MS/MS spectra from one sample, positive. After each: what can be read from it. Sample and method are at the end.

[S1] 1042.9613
95.0846:1000 [C7H11+]|97.1003:598 [C7H13+]|109.1000:556 [C8H13+]|111.1158:246 [C8H15+]|121.0999:473 [C9H13+]|123.1155:314 [C9H15+]|135.1153:407 [C10H15+]|265.2495:221 [C18H33O+]|631.5576:283 [C41H75O4+]|743.6832:275 [C49H91O4+]
Best ion formula, uncertain: C67H128NO6+. Retention 73.9 min.

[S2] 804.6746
184.0716:1000 [C5H15NO4P+]|591.3997:88|663.4043:85|706.6493:91|741.4647:79|744.6166:167 [C43H87NO6P+ (C3H8O lost)]|745.5087:213|762.1154:127|786.5404:387|787.6471:126 [C46H92O7P+ (NH3 lost)]
ether phosphatidylcholine; PC O-38:0; C46H94NO7P; [M+H]+. Only the total of carbons and double bonds is known. Retention 85.5 min.

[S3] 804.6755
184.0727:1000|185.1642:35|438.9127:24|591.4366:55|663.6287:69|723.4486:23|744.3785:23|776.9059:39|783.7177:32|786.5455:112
ether phosphatidylcholine; PC O-38:0; C46H94NO7P; [M+H]+. Retention 74.8 min.

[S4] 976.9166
95.0845:418 [C7H11+]|97.1002:287 [C7H13+]|109.0999:343 [C8H13+]|577.5110:491|578.5152:625|592.5300:340|677.6352:412 [C44H85O4+]|678.6398:1000|703.6502:341|704.6537:950
triacylglycerol; TG 59:1; C62H118O6; [M+NH4]+. Retention 73.8 min.

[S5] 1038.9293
95.0846:1000 [C7H11+]|109.1000:755 [C8H13+]|123.1154:437 [C9H15+]|135.1153:449 [C10H15+]|627.5264:839 [C41H71O4+]|655.5577:849 [C43H75O4+]|689.6355:994 [C45H85O4+]|715.6488:620|737.6361:435 [C49H85O4+]|739.6519:533 [C49H87O4+]
Likely formula C67H120O6 ([M+NH4]+, ion C67H124NO6+). Likely class: Glycerolipids. Retention 73.2 min.

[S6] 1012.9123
95.0845:290 [C7H11+]|97.1001:125 [C7H13+]|109.1000:198 [C8H13+]|121.0998:161 [C9H13+]|135.1152:141 [C10H15+]|265.2494:221 [C18H33O+]|603.5270:540 [C39H71O4+]|631.5574:173 [C41H75O4+]|685.6038:208 [C45H81O4+]|713.6356:1000 [C47H85O4+]
Likely formula C65H118O6 ([M+NH4]+, ion C65H122NO6+). Likely class: Glycerolipids. Retention 72.9 min.

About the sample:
Sample origin: Homo sapiens
Instrument: LTQ Orbitrap Velos
Sample: material: cultured lung cells, lipid extract; extract: MPLEx chloroform/methanol, organic phase (lipids); method: lipidomics LC-MS/MS, positive mode, C18 column, LTQ Orbitrap Velos; strain: Calu-3; time: 12 h; treatment: pandemic H1N1 influenza virus (Cal04)
Project: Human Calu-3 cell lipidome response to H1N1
